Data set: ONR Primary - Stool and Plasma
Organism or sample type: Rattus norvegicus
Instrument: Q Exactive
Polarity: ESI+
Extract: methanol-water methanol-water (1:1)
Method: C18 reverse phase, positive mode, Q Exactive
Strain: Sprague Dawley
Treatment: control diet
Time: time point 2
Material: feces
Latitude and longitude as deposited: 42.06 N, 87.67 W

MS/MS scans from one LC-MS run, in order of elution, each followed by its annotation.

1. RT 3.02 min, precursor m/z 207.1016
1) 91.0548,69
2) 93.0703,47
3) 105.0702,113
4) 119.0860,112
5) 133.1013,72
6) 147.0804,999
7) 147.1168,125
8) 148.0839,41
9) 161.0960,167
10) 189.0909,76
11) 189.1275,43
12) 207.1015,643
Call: Peaks explained: 189.0909 C12H13O2+, 161.0960 C11H13O+, 147.0804 C10H11O+, 133.1013 C10H13+, 119.0860 C9H11+, 105.0702 C8H9+. Ion formula C12H15O3+; adduct and structure open.

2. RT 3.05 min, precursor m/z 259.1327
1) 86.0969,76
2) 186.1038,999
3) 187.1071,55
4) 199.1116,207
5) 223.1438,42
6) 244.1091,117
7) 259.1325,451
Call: Ion formula C16H19O3+; adduct and structure open.

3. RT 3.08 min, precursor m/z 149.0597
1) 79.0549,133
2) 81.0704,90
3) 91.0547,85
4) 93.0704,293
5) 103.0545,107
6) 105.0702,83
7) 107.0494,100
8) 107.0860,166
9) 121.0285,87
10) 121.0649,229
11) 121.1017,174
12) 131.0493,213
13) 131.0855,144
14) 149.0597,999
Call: Peaks explained: 121.0649 C8H9O+, 93.0704 C7H9+. Ion formula C9H9O2+; adduct and structure open.

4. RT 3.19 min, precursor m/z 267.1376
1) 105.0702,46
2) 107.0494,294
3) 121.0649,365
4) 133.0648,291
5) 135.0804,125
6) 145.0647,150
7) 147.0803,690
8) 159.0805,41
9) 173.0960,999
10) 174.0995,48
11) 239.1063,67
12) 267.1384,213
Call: Main product ions: 173.0960 C12H13O+, 147.0803 C10H11O+, 121.0649 C8H9O+, 107.0494 C7H7O+. Ion formula C18H19O2+; adduct and structure open.
Ranked candidates for C18H18O2 [M+H]+: 23% C=CCc1ccc2c(c1)C(C)C(c1ccc(O)cc1)O2 | 3% Dienestrol, CC=C(C(=CC)c1ccc(O)cc1)c1ccc(O)cc1 | 74% something else

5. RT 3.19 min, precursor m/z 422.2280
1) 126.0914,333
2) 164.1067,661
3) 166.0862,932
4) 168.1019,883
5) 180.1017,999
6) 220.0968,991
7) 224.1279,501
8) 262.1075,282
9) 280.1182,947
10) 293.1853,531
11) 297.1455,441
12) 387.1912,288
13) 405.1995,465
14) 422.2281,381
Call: Peaks explained: 220.0968 C12H14NO3+, 180.1017 C10H14NO2+. C21H32N3O6+; most likely C21H31N3O6 as [M+H]+. No structure assigned.

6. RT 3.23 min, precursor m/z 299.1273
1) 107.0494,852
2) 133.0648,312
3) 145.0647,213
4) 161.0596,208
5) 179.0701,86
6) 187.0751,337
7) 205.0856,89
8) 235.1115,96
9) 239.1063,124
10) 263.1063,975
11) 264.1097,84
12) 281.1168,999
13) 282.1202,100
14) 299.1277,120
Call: Fragment formulas: 281.1168 C18H17O3+, 263.1063 C18H15O2+, 107.0494 C7H7O+. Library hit: Enterolactone; C18H18O4; [M+H]+; O=C1OCC(Cc2cccc(O)c2)C1Cc1cccc(O)c1. Stereochemistry is not determined.

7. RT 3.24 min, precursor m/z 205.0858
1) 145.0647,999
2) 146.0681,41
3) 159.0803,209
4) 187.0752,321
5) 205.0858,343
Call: Assigned ions: 187.0752 C12H11O2+, 159.0803 C11H11O+, 145.0647 C10H9O+. Ion formula C12H13O3+; adduct and structure open.

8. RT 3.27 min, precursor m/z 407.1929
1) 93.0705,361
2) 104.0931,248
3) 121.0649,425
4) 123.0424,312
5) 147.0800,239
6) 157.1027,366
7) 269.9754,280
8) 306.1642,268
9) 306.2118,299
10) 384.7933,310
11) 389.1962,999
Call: No annotation.

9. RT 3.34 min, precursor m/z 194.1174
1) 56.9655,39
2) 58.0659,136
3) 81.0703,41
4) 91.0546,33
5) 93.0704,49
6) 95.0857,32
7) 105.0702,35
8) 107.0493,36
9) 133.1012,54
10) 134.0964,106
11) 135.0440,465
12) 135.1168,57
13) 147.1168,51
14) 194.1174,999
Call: Fragment formulas: 135.1168 C10H15+, 135.0440 C8H7O2+, 134.0964 C9H12N+, 133.1012 C10H13+, 93.0704 C7H9+, 58.0659 C3H8N+. Ion formula C11H16NO2+; adduct and structure open.
Ranked candidates for C11H16NO2 [M]+: 30% (4-carboxyphenyl)methyl-trimethylazanium, C[N+](C)(C)Cc1ccc(C(=O)O)cc1 | 70% something else

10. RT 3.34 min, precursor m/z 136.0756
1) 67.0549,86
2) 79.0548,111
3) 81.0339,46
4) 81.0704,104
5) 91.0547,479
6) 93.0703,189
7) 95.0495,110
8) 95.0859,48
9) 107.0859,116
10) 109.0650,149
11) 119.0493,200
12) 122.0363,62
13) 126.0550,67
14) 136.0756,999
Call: Peaks explained: 119.0493 C8H7O+, 109.0650 C7H9O+, 95.0495 C6H7O+, 93.0703 C7H9+, 91.0547 C7H7+, 79.0548 C6H7+. Ion formula C8H10NO+; adduct and structure open.

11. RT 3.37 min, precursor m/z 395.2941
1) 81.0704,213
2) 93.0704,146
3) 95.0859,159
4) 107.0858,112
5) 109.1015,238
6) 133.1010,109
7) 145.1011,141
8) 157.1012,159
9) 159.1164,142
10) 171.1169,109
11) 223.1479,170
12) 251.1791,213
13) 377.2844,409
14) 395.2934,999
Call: Main product ions: 377.2844 C27H37O+, 251.1791 C19H23+, 223.1479 C17H19+, 157.1012 C12H13+, 109.1015 C8H13+, 81.0704 C6H9+. Ion formula C27H39O2+; adduct and structure open.

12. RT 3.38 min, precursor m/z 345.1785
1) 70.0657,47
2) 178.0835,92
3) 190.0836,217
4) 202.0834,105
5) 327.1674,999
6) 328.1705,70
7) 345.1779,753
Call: Unassigned.

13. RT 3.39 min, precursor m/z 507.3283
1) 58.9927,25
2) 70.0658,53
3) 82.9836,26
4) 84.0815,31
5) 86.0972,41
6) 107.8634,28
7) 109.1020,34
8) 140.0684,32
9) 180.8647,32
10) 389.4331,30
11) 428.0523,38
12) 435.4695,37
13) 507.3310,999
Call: Unassigned.

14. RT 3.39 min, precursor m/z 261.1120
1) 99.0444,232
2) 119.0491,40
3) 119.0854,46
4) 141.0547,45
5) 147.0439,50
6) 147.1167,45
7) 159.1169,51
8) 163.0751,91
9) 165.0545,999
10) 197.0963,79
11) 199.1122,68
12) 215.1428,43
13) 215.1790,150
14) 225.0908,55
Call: Assigned ions: 165.0545 C9H9O3+, 163.0751 C10H11O2+, 99.0444 C5H7O2+. Ion formula C15H17O4+; adduct and structure open.

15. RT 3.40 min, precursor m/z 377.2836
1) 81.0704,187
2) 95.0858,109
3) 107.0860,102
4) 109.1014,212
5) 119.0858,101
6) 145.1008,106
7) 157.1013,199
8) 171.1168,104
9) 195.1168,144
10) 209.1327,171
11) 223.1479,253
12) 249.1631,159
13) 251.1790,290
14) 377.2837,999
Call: Fragments: 251.1790 C19H23+, 223.1479 C17H19+, 157.1013 C12H13+, 109.1014 C8H13+. Ion formula C27H37O+; adduct and structure open.

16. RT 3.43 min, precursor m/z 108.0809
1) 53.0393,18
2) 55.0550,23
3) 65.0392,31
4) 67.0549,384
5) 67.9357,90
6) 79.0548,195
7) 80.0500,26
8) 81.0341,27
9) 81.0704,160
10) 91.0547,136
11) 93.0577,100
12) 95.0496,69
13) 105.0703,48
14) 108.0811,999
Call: Assigned ions: 91.0547 C7H7+, 81.0704 C6H9+, 80.0500 C5H6N+, 79.0548 C6H7+, 67.0549 C5H7+, 65.0392 C5H5+. Ion formula C7H10N+; adduct and structure open.

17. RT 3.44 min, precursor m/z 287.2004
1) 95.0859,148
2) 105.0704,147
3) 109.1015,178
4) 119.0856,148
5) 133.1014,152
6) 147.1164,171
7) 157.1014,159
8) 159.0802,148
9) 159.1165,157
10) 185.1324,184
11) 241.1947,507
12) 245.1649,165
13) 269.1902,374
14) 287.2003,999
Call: Ion formula C19H27O2+; adduct and structure open.

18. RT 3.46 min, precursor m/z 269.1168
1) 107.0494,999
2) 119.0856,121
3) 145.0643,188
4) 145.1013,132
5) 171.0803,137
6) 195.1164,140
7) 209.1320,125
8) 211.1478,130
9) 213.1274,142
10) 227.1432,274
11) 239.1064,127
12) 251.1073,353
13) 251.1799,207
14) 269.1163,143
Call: Main product ions: 251.1073 C17H15O2+, 145.0643 C10H9O+, 107.0494 C7H7O+. Ion formula C17H17O3+; adduct and structure open.

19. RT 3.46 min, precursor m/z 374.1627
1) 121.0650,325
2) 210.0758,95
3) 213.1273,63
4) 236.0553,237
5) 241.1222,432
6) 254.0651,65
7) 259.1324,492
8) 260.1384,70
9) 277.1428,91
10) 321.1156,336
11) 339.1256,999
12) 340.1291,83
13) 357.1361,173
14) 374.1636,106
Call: Assigned ions: 339.1256 C17H23O5S+, 259.1324 C16H19O3+. C17H28NO6S+; most likely C17H24O6S as [M+NH4]+. No structure assigned.

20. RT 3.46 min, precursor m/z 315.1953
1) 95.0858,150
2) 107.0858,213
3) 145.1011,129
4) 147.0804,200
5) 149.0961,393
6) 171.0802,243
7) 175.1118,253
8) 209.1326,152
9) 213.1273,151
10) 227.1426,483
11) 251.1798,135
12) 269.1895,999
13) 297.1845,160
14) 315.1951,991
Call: Assigned ions: 269.1895 C19H25O+, 227.1426 C16H19O+, 175.1118 C12H15O+, 149.0961 C10H13O+. Ion formula C20H27O3+; adduct and structure open.
Ranked candidates: 14% CC(C)c1ccc2c(c1)C(=O)CC1C(C)(C(=O)O)CCCC21C as [M+H]+ | 6% CC(C)(O)c1ccc2c(c1)C(O)CC1C(C)(C(=O)O)CCCC21C as [M+H-H2O]+ | 80% something else

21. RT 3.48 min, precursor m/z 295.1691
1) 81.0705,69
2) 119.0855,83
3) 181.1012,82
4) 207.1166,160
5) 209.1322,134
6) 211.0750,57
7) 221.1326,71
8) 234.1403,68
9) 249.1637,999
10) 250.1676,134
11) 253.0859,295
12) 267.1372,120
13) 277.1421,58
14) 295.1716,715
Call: No annotation.

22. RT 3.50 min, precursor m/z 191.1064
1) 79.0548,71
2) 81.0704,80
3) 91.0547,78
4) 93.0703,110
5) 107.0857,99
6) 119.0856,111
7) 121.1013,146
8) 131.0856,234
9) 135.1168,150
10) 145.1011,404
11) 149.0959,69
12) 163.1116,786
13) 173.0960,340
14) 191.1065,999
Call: Fragment formulas: 173.0960 C12H13O+, 163.1116 C11H15O+, 145.1011 C11H13+, 135.1168 C10H15+, 131.0856 C10H11+, 121.1013 C9H13+. Ion formula C12H15O2+; adduct and structure open.

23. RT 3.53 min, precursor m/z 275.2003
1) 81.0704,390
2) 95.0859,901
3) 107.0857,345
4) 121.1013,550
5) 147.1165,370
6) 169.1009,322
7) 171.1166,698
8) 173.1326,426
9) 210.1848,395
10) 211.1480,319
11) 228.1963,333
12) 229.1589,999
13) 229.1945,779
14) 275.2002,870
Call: Peaks explained: 229.1589 C16H21O+, 95.0859 C7H11+. Ion formula C18H27O2+; adduct and structure open.

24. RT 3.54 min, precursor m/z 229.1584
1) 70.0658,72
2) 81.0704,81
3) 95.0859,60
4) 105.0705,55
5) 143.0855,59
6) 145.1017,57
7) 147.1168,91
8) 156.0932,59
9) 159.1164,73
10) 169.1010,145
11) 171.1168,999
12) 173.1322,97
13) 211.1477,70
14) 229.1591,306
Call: Main product ions: 171.1168 C13H15+, 169.1010 C13H13+. Ion formula C16H21O+; adduct and structure open.

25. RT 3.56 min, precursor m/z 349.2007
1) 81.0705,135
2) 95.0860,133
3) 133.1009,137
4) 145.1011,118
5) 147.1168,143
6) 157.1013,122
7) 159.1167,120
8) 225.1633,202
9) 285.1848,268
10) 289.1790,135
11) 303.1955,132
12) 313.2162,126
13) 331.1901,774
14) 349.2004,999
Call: Peaks explained: 331.1901 C20H27O4+, 285.1848 C19H25O2+, 225.1633 C17H21+, 147.1168 C11H15+. C20H29O5+; most likely C20H28O5 as [M+H]+. No structure assigned.

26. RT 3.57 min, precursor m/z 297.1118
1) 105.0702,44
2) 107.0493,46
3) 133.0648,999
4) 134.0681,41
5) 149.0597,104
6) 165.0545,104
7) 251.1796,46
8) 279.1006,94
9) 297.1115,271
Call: Peaks explained: 165.0545 C9H9O3+, 149.0597 C9H9O2+, 133.0648 C9H9O+. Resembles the [M+H-H2O]+ spectrum of Enterolactone (O=C1OCC(Cc2cccc(O)c2)C1Cc1cccc(O)c1, m/z 281.1172); the precursor differs by +O. Ion formula C18H17O4+. Most simply an extra oxygen (hydroxylated or oxidized form), position undetermined. The formula is firmer than the structure.

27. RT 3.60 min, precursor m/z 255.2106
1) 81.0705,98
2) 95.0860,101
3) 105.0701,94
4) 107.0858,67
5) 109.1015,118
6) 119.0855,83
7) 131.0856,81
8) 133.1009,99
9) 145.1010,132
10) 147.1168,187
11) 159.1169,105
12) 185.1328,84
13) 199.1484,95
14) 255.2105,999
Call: Main product ions: 159.1169 C12H15+, 147.1168 C11H15+, 145.1010 C11H13+, 133.1009 C10H13+, 109.1015 C8H13+, 95.0860 C7H11+. Ion formula C19H27+; adduct and structure open.

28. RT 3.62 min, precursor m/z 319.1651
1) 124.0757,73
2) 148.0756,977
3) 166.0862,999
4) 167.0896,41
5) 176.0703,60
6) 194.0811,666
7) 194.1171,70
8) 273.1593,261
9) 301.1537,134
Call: Peaks explained: 273.1593 C16H21N2O2+, 194.1171 C11H16NO2+, 194.0811 C10H12NO3+, 166.0862 C9H12NO2+, 148.0756 C9H10NO+, 124.0757 C7H10NO+. C17H23N2O4+; most likely C17H22N2O4 as [M+H]+. No structure assigned.

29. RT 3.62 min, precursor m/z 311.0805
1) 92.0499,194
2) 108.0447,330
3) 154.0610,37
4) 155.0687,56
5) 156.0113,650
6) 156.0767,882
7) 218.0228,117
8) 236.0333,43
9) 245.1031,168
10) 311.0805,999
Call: Main product ions: 156.0767 C6H10N3O2+, 156.0113 C6H6NO2S+, 108.0447 C6H6NO+. C12H14N4O4S, seen as [M+H]+. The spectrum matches Sulfadimethoxine, Nc1ccc(S(=O)(=O)Nc2cc(OC)nc(OC)n2)cc1 (MSI level 2). The isomer Sulfadoxine (COc1ncnc(NS(=O)(=O)c2ccc(N)cc2)c1OC) fits about as well.

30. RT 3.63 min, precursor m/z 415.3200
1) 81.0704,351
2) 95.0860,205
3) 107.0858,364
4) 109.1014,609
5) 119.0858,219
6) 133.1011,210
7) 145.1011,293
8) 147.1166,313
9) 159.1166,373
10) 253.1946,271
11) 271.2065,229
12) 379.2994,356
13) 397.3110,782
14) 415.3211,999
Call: Ion formula C27H43O3+; adduct and structure open.

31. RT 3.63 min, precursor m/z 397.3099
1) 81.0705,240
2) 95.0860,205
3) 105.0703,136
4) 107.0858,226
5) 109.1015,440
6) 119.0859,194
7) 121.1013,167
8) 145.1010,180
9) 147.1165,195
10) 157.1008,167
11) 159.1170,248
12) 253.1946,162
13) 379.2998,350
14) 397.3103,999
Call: Main product ions: 379.2998 C27H39O+, 109.1015 C8H13+. Ion formula C27H41O2+; adduct and structure open.

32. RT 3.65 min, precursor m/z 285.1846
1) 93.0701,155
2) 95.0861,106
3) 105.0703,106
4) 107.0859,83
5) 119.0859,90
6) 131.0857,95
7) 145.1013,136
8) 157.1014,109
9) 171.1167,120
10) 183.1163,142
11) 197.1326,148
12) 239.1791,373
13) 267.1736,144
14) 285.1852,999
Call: Main product ions: 239.1791 C18H23+, 93.0701 C7H9+. Ion formula C19H25O2+; adduct and structure open.

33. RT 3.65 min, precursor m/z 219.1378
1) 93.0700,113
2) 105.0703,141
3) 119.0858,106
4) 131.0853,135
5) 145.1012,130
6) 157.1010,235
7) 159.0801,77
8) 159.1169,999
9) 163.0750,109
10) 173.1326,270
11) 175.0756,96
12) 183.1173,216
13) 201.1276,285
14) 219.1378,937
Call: Fragment formulas: 201.1276 C14H17O+, 173.1326 C13H17+, 159.1169 C12H15+, 157.1010 C12H13+. Ion formula C14H19O2+; adduct and structure open.
